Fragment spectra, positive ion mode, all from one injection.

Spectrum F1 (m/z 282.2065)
146.0963 | 48 (C10H12N+); 147.1042 | 58; 148.1122 | 250 (C10H14N+); 165.1150 | 46; 166.1222 | 46 (C10H16NO+); 188.1436 | 471 (C13H18N+); 206.1543 | 999 (C13H20NO+); 264.1962 | 66 (C16H26NO2+); 282.2057 | 616 (precursor)
Interpretation: Ion C16H28NO3+, likely [M+H]+ of C16H27NO3; structure open. Likely class: Benzene and substituted derivatives. Confidence 0.99. It comes off at 2.6 min.

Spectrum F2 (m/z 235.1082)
101.0599 | 207 (C5H9O2+); 115.0868 | 999 (C5H11N2O+); 121.0285 | 263 (C7H5O2+); 217.0976 | 58 (C12H13N2O2+); 235.1081 | 250 (precursor)
Interpretation: Ion C12H15N2O3+, likely [M+H]+ of C12H14N2O3; structure open. Confidence 0.96. It comes off at 2.6 min.
Chance of each structure for C12H14N2O3 [M+H]+: 45% 2-hydroxy-N-(2-oxopiperidin-3-yl)benzamide, O=C(NC1CCCNC1=O)c1ccccc1O | 4% 4-hydroxy-N-(2-oxopiperidin-3-yl)benzamide, O=C(NC1CCCNC1=O)c1ccc(O)cc1 | 51% none of these

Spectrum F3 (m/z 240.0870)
120.0658 | 198 (C4H10NO3+); 121.0286 | 999 (C7H5O2+); 194.0815 | 55 (C10H12NO3+); 208.0608 | 174 (C10H10NO4+)
Interpretation: Ion C11H14NO5+, likely [M+H]+ of C11H13NO5; structure open. Likely class: Benzene and substituted derivatives. Confidence 0.98. It comes off at 2.6 min.
Chance of each structure for C11H13NO5 [M+H]+: 10% methyl (2S)-3-hydroxy-2-[(2-hydroxybenzoyl)amino]propanoate, COC(=O)C(CO)NC(=O)c1ccccc1O (in silico) | 90% none of these

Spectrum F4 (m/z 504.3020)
87.0443 | 119 (C4H7O2+); 89.0599 | 999 (C4H9O2+); 117.0547 | 61 (C5H9O3+); 133.0860 | 770 (C6H13O3+); 177.1125 | 183 (C8H17O4+); 205.1082 | 52 (C9H17O5+); 459.2800 | 138 (C20H43O11+); 487.2739 | 62 (C21H43O12+)
Interpretation: Ion C21H46NO12+, likely [M+NH4]+ of C21H42O12; structure open. Likely class: Carboxylic acids and derivatives. Confidence 0.98. It comes off at 2.5 min.
Chance of each structure for C21H42O12 [M+NH4]+: 15% O=C(O)CCOCCOCCOCCOCCOCCOCCOCCOCCOCCO | 7% COC(=O)COCCOCCOCCOCCOCCOCCOCCOCCOCCO | 78% none of these

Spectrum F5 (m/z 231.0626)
164.0406 | 41; 166.0563 | 95; 168.0719 | 184 (C8H12N2S+•); 169.0796 | 157 (C8H13N2S+); 198.0282 | 228 (C8H10N2S2+•); 199.0360 | 89 (C8H11N2S2+); 213.0519 | 999 (C9H13N2S2+); 214.0597 | 256 (C9H14N2S2+•); 231.0622 | 221 (precursor)
Interpretation: Ion C9H15N2OS2+, likely [M+H]+ of C9H14N2OS2; structure open. Confidence 0.98. It comes off at 2.5 min.

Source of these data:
Organism or sample type: Amycolatopsis
Instrument: Q-Exactive
Preparation in this study: Cell culture extracts analysed by LC-MS/MS on a Q-Exactive instrument.
Study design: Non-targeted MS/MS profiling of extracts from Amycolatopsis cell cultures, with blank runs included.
Method: Q-Exactive LC-MS/MS
Material: cell culture extract
Study: Amycolatopsis Extracts
Tags: Amycolatopsis, LC-MS/MS, extracts
